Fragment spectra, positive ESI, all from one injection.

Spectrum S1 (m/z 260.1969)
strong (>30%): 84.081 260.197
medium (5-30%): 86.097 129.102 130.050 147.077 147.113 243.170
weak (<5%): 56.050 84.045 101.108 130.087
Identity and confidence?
Lysyl-Isoleucine, C12H25N3O3, [M+H]+, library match (level 2). SMILES C(N)CCCC(N)C(=O)NC(C(=O)O)C(C)CC Could also be H-Lys-Leu-OH (CC(C)CC(NC(=O)C(N)CCCCN)C(=O)O). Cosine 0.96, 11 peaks. RT 19 s.
Peaks:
260.197 C12H26N3O3+ precursor
243.170 C12H23N2O3+
147.113 C6H15N2O2+
147.077 C5H11N2O3+
130.087 C6H12NO2+
130.050 C5H8NO3+
129.102 C6H13N2O+
101.108 C5H13N2+
86.097 C5H12N+
84.081 C5H10N+
84.045 C4H6NO+
56.050 C3H6N+

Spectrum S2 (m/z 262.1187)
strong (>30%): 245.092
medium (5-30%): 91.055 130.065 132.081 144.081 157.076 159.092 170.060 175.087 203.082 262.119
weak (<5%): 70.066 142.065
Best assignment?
[M+H]+ of C13H15N3O3. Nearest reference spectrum Trp-gly, OC(=O)CNC(=O)C(N)Cc1c[nH]c2ccccc12; the fit is partial, so an isomer is as likely. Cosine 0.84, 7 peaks. RT 74 s.
Peaks:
262.119 C13H16N3O3+ precursor
245.092 C13H13N2O3+
203.082 C11H11N2O2+
170.060 C11H8NO+
159.092 C10H11N2+
144.081 C10H10N+
142.065 C10H8N+
132.081 C9H10N+
130.065 C9H8N+

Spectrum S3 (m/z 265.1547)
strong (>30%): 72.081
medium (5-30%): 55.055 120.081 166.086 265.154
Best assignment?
Neutral formula C14H20N2O3 ([M+H]+); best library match Valylphenylalanine, SMILES CC(C)C(N)C(=O)NC(Cc1ccccc1)C(=O)O. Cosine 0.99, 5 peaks. RT 101 s.
Peaks:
265.154 C14H21N2O3+ precursor
166.086 C9H12NO2+ (piece *NC(Cc1ccccc1)C(=O)O)
120.081 C8H10N+ phenylalanine immonium
72.081 C4H10N+ valine immonium
55.055 C4H7+

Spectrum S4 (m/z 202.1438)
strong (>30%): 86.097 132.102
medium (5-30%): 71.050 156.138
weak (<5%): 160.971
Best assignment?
Neutral formula C10H19NO3 ([M+H]+); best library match C4:0 N-Acyl Leucine, SMILES CCCC(=O)NC(CC(C)C)C(=O)O. Could also be CCCC(=O)NC(C(=O)O)C(C)CC. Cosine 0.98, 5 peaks. RT 151 s.
Peaks:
156.138 C9H18NO+
132.102 C6H14NO2+
86.097 C5H12N+
71.050 C4H7O+

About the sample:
Source: Pestalotiopsis
Acquired on: Q Exactive Plus
Preparation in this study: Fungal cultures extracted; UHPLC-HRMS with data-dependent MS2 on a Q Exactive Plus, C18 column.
Method: UHPLC-HRMS ddMS2 C18 Q Exactive Plus
Study: environmental fungi dataset 01
